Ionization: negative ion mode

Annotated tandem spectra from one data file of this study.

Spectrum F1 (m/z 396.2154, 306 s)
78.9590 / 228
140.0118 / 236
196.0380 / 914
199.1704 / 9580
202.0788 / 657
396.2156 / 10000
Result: LPE 12:0, C17H36NO7P, [M-H]-; lysophosphatidylethanolamine by its class-specific fragments. The spectrum gives chain length, not branching or attachment site.
Peak formulas, by exact mass: 396.2156 precursor; 199.1704 C12H23O2-; 196.0380 C5H11NO5P-

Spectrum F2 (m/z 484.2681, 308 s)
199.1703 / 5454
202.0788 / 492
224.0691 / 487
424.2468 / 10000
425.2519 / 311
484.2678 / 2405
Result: lysophosphatidylcholine; LPC 12:0; C20H42NO7P; [M+HCOO]-. Branching and the place of the chain on the backbone are not determined.
Peak formulas, by exact mass: 484.2678 precursor; 424.2468 C19H39NO7P- (loss of C2H4O2); 224.0691 C7H15NO5P-; 199.1703 C12H23O2-

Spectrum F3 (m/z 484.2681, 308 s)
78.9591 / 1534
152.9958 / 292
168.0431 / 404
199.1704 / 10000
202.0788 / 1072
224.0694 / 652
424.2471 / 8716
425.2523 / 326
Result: Lipid: LPC 12:0 (C20H42NO7P, [M+HCOO]-).
Peak formulas, by exact mass: 424.2471 C19H39NO7P- (loss of C2H4O2); 224.0694 C7H15NO5P-; 199.1704 C12H23O2-; 168.0431 C4H11NO4P-; 78.9591 O3P-

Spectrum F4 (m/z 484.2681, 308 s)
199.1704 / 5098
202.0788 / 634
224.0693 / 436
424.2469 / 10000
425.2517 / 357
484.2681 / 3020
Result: LPC 12:0, C20H42NO7P, [M+HCOO]-; lysophosphatidylcholine by its class-specific fragments. Branching and the place of the chain on the backbone are not determined.
Peak formulas, by exact mass: 484.2681 precursor; 424.2469 C19H39NO7P- (loss of C2H4O2); 224.0693 C7H15NO5P-; 199.1704 C12H23O2-

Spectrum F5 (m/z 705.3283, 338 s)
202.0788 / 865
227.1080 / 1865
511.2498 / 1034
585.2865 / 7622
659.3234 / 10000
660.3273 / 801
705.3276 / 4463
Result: Composition C40H49O11-; not identified further. Likely class: Benzene and substituted derivatives.
Peak formulas, by exact mass: 705.3276 precursor; 659.3234 C39H47O9- (loss of CH2O2); 585.2865 C36H41O7-; 511.2498 C33H35O5-; 227.1080 C15H15O2-

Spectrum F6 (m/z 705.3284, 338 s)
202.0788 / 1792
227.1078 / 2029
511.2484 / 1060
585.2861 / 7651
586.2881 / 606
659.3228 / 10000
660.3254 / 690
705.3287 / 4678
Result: Composition C40H49O11-; not identified further. Likely class: Benzene and substituted derivatives.
Peak formulas, by exact mass: 705.3287 precursor; 659.3228 C39H47O9- (loss of CH2O2); 585.2861 C36H41O7-; 511.2484 C33H35O5-; 227.1078 C15H15O2-

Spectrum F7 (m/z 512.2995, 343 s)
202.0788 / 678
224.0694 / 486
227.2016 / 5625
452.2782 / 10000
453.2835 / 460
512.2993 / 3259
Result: Fragments are those of a lysophosphatidylcholine. Mass fits LPC 14:0, C22H46NO7P, as [M+HCOO]-.
Peak formulas, by exact mass: 512.2993 precursor; 452.2782 C21H43NO7P- (loss of C2H4O2); 227.2016 C14H27O2-; 224.0694 C7H15NO5P-

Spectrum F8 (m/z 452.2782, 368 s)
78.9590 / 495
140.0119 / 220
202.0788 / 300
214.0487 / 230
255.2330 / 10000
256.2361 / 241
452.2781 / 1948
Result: lysophosphatidylethanolamine; LPE 16:0; C21H44NO7P; [M-H]-. The spectrum gives chain length, not branching or attachment site.
Peak formulas, by exact mass: 452.2781 precursor; 255.2330 C16H31O2-; 78.9590 O3P-

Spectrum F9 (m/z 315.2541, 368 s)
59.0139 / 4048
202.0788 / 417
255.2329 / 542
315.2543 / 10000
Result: Composition C18H35O4-; not identified further.
Peak formulas, by exact mass: 315.2543 precursor; 255.2329 C16H31O2- (loss of C2H4O2); 59.0139 C2H3O2-

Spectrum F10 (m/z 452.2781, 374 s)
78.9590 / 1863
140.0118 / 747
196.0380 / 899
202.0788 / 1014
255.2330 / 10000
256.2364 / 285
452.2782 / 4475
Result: LPE 16:0, C21H44NO7P, [M-H]-; lysophosphatidylethanolamine by its class-specific fragments. The spectrum gives chain length, not branching or attachment site.
Peak formulas, by exact mass: 452.2782 precursor; 255.2330 C16H31O2-; 196.0380 C5H11NO5P-; 140.0118 C2H7NO4P-; 78.9590 O3P-

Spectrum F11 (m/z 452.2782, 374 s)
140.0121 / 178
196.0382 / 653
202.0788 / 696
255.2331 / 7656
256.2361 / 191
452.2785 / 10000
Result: Fragments are those of a lysophosphatidylethanolamine. Mass fits LPE 16:0, C21H44NO7P, as [M-H]-.
Peak formulas, by exact mass: 452.2785 precursor; 255.2331 C16H31O2-; 196.0382 C5H11NO5P-

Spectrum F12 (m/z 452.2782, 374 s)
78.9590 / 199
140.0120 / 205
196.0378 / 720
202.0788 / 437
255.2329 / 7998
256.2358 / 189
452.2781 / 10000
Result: Lipid: LPE 16:0 (C21H44NO7P, [M-H]-).
Peak formulas, by exact mass: 452.2781 precursor; 255.2329 C16H31O2-; 196.0378 C5H11NO5P-

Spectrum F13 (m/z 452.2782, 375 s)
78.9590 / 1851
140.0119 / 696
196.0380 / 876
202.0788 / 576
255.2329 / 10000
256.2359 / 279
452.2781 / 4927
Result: lysophosphatidylethanolamine; LPE 16:0; C21H44NO7P; [M-H]-. The spectrum gives chain length, not branching or attachment site.
Peak formulas, by exact mass: 452.2781 precursor; 255.2329 C16H31O2-; 196.0380 C5H11NO5P-; 140.0119 C2H7NO4P-; 78.9590 O3P-

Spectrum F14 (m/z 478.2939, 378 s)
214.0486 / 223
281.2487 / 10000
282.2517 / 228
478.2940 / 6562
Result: lysophosphatidylethanolamine; LPE 18:1; C23H46NO7P; [M-H]-.
Peak formulas, by exact mass: 478.2940 precursor; 281.2487 C18H33O2-

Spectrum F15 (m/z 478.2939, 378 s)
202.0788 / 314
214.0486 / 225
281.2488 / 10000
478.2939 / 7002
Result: Lipid: LPE 18:1 (C23H46NO7P, [M-H]-). Double-bond position and branching are not determined.
Peak formulas, by exact mass: 478.2939 precursor; 281.2488 C18H33O2-

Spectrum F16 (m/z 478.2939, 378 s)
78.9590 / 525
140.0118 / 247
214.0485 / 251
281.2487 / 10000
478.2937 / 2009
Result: Lipid: LPE 18:1 (C23H46NO7P, [M-H]-).
Peak formulas, by exact mass: 478.2937 precursor; 281.2487 C18H33O2-; 78.9590 O3P-

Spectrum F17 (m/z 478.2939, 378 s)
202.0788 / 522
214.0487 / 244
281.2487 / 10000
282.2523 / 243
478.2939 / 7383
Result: [M-H]- of LPE 18:1, C23H46NO7P (rule-based lipid annotation). The chain is known only by its carbons and double bonds.
Peak formulas, by exact mass: 478.2939 precursor; 281.2487 C18H33O2-

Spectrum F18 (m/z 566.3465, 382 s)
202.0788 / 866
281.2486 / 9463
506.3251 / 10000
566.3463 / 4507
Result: C27H53NO9P-; most likely C26H52NO7P as [M+HCOO]-. No structure assigned. Likely class: Glycerophospholipids.
Peak formulas, by exact mass: 566.3463 precursor; 506.3251 C25H49NO7P- (loss of C2H4O2); 281.2486 C18H33O2-

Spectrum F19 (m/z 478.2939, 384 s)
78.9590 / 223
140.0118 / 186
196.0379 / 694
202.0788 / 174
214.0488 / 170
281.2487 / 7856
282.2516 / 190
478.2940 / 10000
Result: Fragments are those of a lysophosphatidylethanolamine. Mass fits LPE 18:1, C23H46NO7P, as [M-H]-.
Peak formulas, by exact mass: 478.2940 precursor; 281.2487 C18H33O2-; 196.0379 C5H11NO5P-

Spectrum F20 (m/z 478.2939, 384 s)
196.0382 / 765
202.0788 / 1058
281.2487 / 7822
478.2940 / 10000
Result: Composition C23H45NO7P-; not identified further. Likely class: Glycerophospholipids. May be an in-source fragment.
Peak formulas, by exact mass: 478.2940 precursor; 281.2487 C18H33O2-; 196.0382 C5H11NO5P-
